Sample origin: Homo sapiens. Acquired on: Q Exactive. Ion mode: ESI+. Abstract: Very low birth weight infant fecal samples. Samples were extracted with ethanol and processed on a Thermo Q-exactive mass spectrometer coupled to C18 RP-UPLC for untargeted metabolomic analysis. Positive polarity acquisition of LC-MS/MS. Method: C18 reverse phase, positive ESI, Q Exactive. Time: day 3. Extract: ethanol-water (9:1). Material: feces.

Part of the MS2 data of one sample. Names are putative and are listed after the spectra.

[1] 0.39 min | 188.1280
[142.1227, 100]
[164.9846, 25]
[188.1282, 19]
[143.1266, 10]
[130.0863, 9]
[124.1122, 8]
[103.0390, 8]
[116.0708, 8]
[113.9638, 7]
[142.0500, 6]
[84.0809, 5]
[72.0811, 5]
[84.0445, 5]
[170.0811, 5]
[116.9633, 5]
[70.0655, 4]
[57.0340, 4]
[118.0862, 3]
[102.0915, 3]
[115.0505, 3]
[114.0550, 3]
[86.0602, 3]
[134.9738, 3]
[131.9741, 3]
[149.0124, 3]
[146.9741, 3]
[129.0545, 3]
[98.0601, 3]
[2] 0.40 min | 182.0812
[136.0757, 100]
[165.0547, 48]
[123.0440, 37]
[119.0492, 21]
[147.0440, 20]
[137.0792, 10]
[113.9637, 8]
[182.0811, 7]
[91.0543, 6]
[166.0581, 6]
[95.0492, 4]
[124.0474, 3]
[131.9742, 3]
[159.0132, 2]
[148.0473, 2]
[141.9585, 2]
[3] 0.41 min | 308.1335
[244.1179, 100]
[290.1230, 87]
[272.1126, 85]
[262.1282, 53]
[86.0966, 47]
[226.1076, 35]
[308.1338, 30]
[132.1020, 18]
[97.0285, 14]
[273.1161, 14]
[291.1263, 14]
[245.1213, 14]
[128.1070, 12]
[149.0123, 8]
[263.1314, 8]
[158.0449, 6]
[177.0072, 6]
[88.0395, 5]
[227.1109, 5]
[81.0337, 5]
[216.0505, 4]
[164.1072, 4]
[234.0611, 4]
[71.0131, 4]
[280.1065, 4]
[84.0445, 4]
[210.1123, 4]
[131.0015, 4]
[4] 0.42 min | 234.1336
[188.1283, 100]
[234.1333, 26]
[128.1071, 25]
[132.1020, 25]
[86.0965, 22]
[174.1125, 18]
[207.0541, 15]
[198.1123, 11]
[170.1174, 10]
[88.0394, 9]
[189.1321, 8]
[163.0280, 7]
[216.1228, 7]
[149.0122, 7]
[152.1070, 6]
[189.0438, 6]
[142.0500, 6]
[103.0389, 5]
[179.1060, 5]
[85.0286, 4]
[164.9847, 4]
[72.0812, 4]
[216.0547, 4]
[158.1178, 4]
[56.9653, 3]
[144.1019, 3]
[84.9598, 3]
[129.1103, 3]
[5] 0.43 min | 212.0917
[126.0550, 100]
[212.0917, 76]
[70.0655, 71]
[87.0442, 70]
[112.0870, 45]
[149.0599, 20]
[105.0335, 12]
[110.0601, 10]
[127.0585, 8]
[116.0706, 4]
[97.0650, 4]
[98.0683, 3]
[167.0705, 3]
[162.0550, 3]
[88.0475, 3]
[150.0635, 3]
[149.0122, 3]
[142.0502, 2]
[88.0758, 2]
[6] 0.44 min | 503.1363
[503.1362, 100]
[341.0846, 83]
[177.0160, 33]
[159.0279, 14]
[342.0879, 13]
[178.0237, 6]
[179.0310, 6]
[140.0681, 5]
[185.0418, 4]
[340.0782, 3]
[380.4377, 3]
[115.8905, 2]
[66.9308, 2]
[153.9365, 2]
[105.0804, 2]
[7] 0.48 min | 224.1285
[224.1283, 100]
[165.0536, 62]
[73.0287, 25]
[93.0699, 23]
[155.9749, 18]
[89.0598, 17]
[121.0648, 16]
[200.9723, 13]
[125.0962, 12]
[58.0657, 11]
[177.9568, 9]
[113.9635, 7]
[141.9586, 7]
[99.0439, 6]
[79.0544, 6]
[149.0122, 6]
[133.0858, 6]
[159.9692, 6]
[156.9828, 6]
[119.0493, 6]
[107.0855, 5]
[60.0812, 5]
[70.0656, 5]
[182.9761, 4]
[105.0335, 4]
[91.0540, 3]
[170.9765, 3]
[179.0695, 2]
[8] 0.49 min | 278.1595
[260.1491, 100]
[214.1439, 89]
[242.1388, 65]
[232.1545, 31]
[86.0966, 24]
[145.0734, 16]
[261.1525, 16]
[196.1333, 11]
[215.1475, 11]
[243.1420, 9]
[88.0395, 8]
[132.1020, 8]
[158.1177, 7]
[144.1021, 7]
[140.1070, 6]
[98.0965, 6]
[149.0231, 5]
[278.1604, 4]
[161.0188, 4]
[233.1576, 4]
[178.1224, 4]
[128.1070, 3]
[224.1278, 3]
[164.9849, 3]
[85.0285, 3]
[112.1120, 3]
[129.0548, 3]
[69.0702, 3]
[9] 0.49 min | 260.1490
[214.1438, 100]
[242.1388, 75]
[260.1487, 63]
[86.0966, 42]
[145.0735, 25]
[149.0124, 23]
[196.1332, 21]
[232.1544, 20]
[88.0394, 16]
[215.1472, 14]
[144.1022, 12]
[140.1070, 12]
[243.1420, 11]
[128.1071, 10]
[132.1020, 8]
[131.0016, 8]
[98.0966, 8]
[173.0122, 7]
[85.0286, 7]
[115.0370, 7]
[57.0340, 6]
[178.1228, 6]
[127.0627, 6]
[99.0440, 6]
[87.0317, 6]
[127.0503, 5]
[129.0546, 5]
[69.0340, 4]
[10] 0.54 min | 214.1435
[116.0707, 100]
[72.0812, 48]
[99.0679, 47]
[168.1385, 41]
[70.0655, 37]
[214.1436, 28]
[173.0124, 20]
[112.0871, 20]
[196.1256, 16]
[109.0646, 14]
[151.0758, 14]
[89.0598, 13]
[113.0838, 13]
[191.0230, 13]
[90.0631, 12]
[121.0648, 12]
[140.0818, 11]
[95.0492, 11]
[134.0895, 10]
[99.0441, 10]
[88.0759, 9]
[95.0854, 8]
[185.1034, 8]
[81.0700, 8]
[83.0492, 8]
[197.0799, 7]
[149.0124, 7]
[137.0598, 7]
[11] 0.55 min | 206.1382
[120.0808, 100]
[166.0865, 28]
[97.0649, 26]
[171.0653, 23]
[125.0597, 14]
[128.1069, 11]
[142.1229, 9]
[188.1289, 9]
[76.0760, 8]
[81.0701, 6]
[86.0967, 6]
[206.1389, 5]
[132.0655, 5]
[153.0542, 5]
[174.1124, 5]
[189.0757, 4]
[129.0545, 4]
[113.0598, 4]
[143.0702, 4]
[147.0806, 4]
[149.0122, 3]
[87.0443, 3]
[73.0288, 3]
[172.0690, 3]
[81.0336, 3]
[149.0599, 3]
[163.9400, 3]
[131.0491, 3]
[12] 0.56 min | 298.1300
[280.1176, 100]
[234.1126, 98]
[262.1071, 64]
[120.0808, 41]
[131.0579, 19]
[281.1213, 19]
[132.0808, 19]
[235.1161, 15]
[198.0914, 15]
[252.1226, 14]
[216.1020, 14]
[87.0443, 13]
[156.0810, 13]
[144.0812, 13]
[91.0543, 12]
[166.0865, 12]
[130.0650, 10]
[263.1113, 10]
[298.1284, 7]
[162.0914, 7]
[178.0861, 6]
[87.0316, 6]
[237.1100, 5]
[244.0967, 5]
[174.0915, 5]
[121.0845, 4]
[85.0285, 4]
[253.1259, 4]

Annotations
1 (188.1280): The ion is C9H18NO3+. Possibly formed in the source.
Peak formulas, by exact mass: m/z 188.1282 precursor | m/z 142.1227 C8H16NO+ (loss of CH2O2) | m/z 130.0863 C6H12NO2+ (loss of C3H6O) | m/z 124.1122 C8H14N+ (loss of CH2O2 + H2O) | m/z 116.0708 C5H10NO2+ (loss of C4H8O) | m/z 103.0390 C4H7O3+ (loss of C5H11N) | m/z 84.0809 C5H10N+ | m/z 84.0445 C4H6NO+ | m/z 72.0811 C4H10N+ | m/z 70.0655 C4H8N+ | m/z 57.0340 C3H5O+
2 (182.0812): Tyrosine, C9H11NO3, [M+H]+, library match (level 2). SMILES NC(Cc1ccc(O)cc1)C(=O)O.
Peak formulas, by exact mass: m/z 182.0811 precursor | m/z 165.0547 C9H9O3+ (loss of NH3) | m/z 147.0440 C9H7O2+ (loss of H2O + NH3) | m/z 136.0757 C8H10NO+ (loss of CH2O2) | m/z 123.0440 C7H7O2+ (loss of C2H5NO) | m/z 119.0492 C8H7O+ (loss of CH5NO2) | m/z 95.0492 C6H7O+ (loss of C3H5NO2) | m/z 91.0543 C7H7+ (loss of C2H5NO3)
3 (308.1335): Level 3: related to the [M+H]+ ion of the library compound, CC(C)CC(NC(C=O)C(O)C(O)C(O)CO)C(=O)O, with +O -H2 (+13.9793 Da). That gives C12H21NO8 ([M+H]+). Treat the relationship as a lead only.
Peak formulas, by exact mass: m/z 308.1338 precursor | m/z 290.1230 C12H20NO7+ (loss of H2O) | m/z 272.1126 C12H18NO6+ (loss of 2 H2O) | m/z 262.1282 C11H20NO6+ (loss of CH2O2) | m/z 244.1179 C11H18NO5+ (loss of CH2O2 + H2O) | m/z 234.0611 C8H12NO7+ (loss of C4H10O) | m/z 226.1076 C11H16NO4+ (loss of CH6O4) | m/z 210.1123 C11H16NO3+ (loss of CH6O5) | m/z 164.1072 C10H14NO+ | m/z 158.0449 C6H8NO4+ | m/z 132.1020 C6H14NO2+ | m/z 128.1070 C7H14NO+ | m/z 97.0285 C5H5O2+ | m/z 86.0966 C5H12N+ | m/z 84.0445 C4H6NO+
4 (234.1336): Ion C10H20NO5+, likely [M+H]+ of C10H19NO5; structure open. Class: Carboxylic acids and derivatives.
Ranked candidates for C10H19NO5 [M+H]+: CC(C)CC(NCC(O)CC(=O)O)C(=O)O (in silico): 0.11 | CC(C)CC(NC(=O)CC(O)CO)C(=O)O (in silico): 0.03 | not listed: 0.86
Peak formulas, by exact mass: m/z 234.1333 precursor | m/z 216.1228 C10H18NO4+ (loss of H2O) | m/z 198.1123 C10H16NO3+ (loss of 2 H2O) | m/z 188.1283 C9H18NO3+ (loss of CH2O2) | m/z 174.1125 C8H16NO3+ (loss of C2H4O2) | m/z 170.1174 C9H16NO2+ (loss of CH2O2 + H2O) | m/z 152.1070 C9H14NO+ (loss of CH6O4) | m/z 132.1020 C6H14NO2+ | m/z 128.1071 C7H14NO+ | m/z 103.0389 C4H7O3+ | m/z 88.0394 C3H6NO2+ | m/z 86.0965 C5H12N+ | m/z 85.0286 C4H5O2+
5 (212.0917): The ion is C10H14NO4+.
Ranked candidates for C10H13NO4 [M+H]+: 4-(3-hydroxy-2-methyl-4-oxo-1-pyridinyl)butanoic acid, Cc1c(O)c(=O)ccn1CCCC(=O)O: 0.27 | not listed: 0.73
Peak formulas, by exact mass: m/z 212.0917 precursor | m/z 149.0599 C9H9O2+ (loss of CH5NO2) | m/z 126.0550 C6H8NO2+ (loss of C4H6O2) | m/z 116.0706 C5H10NO2+ (loss of C5H4O2) | m/z 110.0601 C6H8NO+ | m/z 105.0335 C7H5O+ | m/z 97.0650 C6H9O+ | m/z 87.0442 C4H7O2+ | m/z 70.0655 C4H8N+
6 (503.1363): Ion C19H28NaO14+, likely [M+Na]+ of C19H28O14; structure open. Class: Organooxygen compounds.
Ranked candidates for C19H28O14 [M+Na]+: COc1cc(O)cc(OC2OC(CO)C(O)C(O)C2O)c1OC1OC(CO)C(O)C(O)C1O (in silico): 0.11 | COc1c(OC2OC(CO)C(O)C(O)C2O)ccc(OC2OC(CO)C(O)C(O)C2O)c1O (in silico): 0.04 | COc1cc(OC2OC(CO)C(O)C(O)C2O)cc(O)c1OC1OC(CO)C(O)C(O)C1O (in silico): 0.04 | not listed: 0.81
Peak formulas, by exact mass: m/z 503.1362 precursor | m/z 341.0846 C13H18NaO9+ | m/z 185.0418 C6H10NaO5+ | m/z 179.0310 C7H8NaO4+ | m/z 177.0160 C7H6NaO4+ | m/z 159.0279 C6H7O5+
7 (224.1285): The ion is C12H18NO3+.
Peak formulas, by exact mass: m/z 224.1283 precursor | m/z 165.0536 C9H9O3+ (loss of C3H9N) | m/z 125.0962 C8H13O+ (loss of C4H5NO2) | m/z 121.0648 C8H9O+ | m/z 119.0493 C8H7O+ | m/z 107.0855 C8H11+ | m/z 105.0335 C7H5O+ | m/z 99.0439 C5H7O2+ | m/z 93.0699 C7H9+ | m/z 91.0540 C7H7+ | m/z 79.0544 C6H7+ | m/z 73.0287 C3H5O2+ | m/z 70.0656 C4H8N+ | m/z 60.0812 C3H10N+ | m/z 58.0657 C3H8N+
8 (278.1595): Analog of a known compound (CC(C)CC(NC(C=O)C(O)C(O)C(O)CO)C(=O)O); mass difference -15.9949, -O. So [M+H]+ of C12H23NO6. Treat the relationship as a lead only.
Peak formulas, by exact mass: m/z 278.1604 precursor | m/z 260.1491 C12H22NO5+ (loss of H2O) | m/z 242.1388 C12H20NO4+ (loss of 2 H2O) | m/z 232.1545 C11H22NO4+ (loss of CH2O2) | m/z 224.1278 C12H18NO3+ (loss of 3 H2O) | m/z 214.1439 C11H20NO3+ (loss of CH2O2 + H2O) | m/z 196.1333 C11H18NO2+ (loss of CH6O4) | m/z 178.1224 C11H16NO+ | m/z 158.1177 C8H16NO2+ | m/z 140.1070 C8H14NO+ | m/z 132.1020 C6H14NO2+ | m/z 128.1070 C7H14NO+ | m/z 112.1120 C7H14N+ | m/z 86.0966 C5H12N+ | m/z 85.0285 C4H5O2+
9 (260.1490): The ion is C12H22NO5+.
Peak formulas, by exact mass: m/z 260.1487 precursor | m/z 242.1388 C12H20NO4+ (loss of H2O) | m/z 232.1544 C11H22NO4+ (loss of CO) | m/z 214.1438 C11H20NO3+ (loss of CH2O2) | m/z 196.1332 C11H18NO2+ (loss of CH2O2 + H2O) | m/z 178.1228 C11H16NO+ (loss of CH6O4) | m/z 144.1022 C7H14NO2+ | m/z 140.1070 C8H14NO+ | m/z 132.1020 C6H14NO2+ | m/z 129.0546 C6H9O3+ | m/z 128.1071 C7H14NO+ | m/z 99.0440 C5H7O2+ | m/z 98.0966 C6H12N+ | m/z 88.0394 C3H6NO2+ | m/z 86.0966 C5H12N+ | m/z 85.0286 C4H5O2+ | m/z 57.0340 C3H5O+
10 (214.1435): Ion C11H20NO3+, likely [M+H]+ of C11H19NO3; structure open.
Peak formulas, by exact mass: m/z 214.1436 precursor | m/z 168.1385 C10H18NO+ (loss of CH2O2) | m/z 151.0758 C9H11O2+ (loss of C2H9NO) | m/z 137.0598 C8H9O2+ (loss of C3H11NO) | m/z 121.0648 C8H9O+ (loss of C3H11NO2) | m/z 116.0707 C5H10NO2+ (loss of C6H10O) | m/z 109.0646 C7H9O+ | m/z 99.0441 C5H7O2+ | m/z 95.0854 C7H11+ | m/z 95.0492 C6H7O+ | m/z 88.0759 C4H10NO+ | m/z 83.0492 C5H7O+ | m/z 81.0700 C6H9+ | m/z 72.0812 C4H10N+ | m/z 70.0655 C4H8N+
11 (206.1382): Ion C9H20NO4+, likely [M+H]+ of C9H19NO4; structure open.
Ranked candidates for C9H19NO4 [M+H]+: CC(C)CC(NC(C)C(O)O)C(=O)O: 0.32 | CCC(C)C(NC(C)C(O)O)C(=O)O: 0.07 | not listed: 0.61
Peak formulas, by exact mass: m/z 206.1389 precursor | m/z 188.1289 C9H18NO3+ (loss of H2O) | m/z 174.1124 C8H16NO3+ (loss of CH4O) | m/z 142.1229 C8H16NO+ (loss of CH2O2 + H2O) | m/z 132.0655 C5H10NO3+ (loss of C4H10O) | m/z 128.1069 C7H14NO+ (loss of C2H6O3) | m/z 125.0597 C7H9O2+ (loss of C2H11NO2) | m/z 120.0808 C8H10N+ (loss of CH10O4) | m/z 97.0649 C6H9O+ | m/z 86.0967 C5H12N+ | m/z 81.0701 C6H9+ | m/z 76.0760 C3H10NO+
12 (298.1300): Level 3: related to the [M+H]+ ion of a known compound, O=CC(NC(Cc1ccccc1)C(=O)O)C(O)C(O)C(O)CO, with -CH2O (-30.0106 Da). That gives C14H19NO6 ([M+H]+). Treat the relationship as a lead only.
Peak formulas, by exact mass: m/z 298.1284 precursor | m/z 280.1176 C14H18NO5+ (loss of H2O) | m/z 262.1071 C14H16NO4+ (loss of 2 H2O) | m/z 252.1226 C13H18NO4+ (loss of CH2O2) | m/z 244.0967 C14H14NO3+ (loss of 3 H2O) | m/z 234.1126 C13H16NO3+ (loss of CH2O2 + H2O) | m/z 216.1020 C13H14NO2+ (loss of CH6O4) | m/z 198.0914 C13H12NO+ | m/z 178.0861 C10H12NO2+ | m/z 174.0915 C11H12NO+ | m/z 166.0865 C9H12NO2+ | m/z 162.0914 C10H12NO+ | m/z 156.0810 C11H10N+ | m/z 144.0812 C10H10N+ | m/z 132.0808 C9H10N+ | m/z 130.0650 C9H8N+ | m/z 120.0808 C8H10N+ | m/z 91.0543 C7H7+ | m/z 87.0443 C4H7O2+ | m/z 85.0285 C4H5O2+
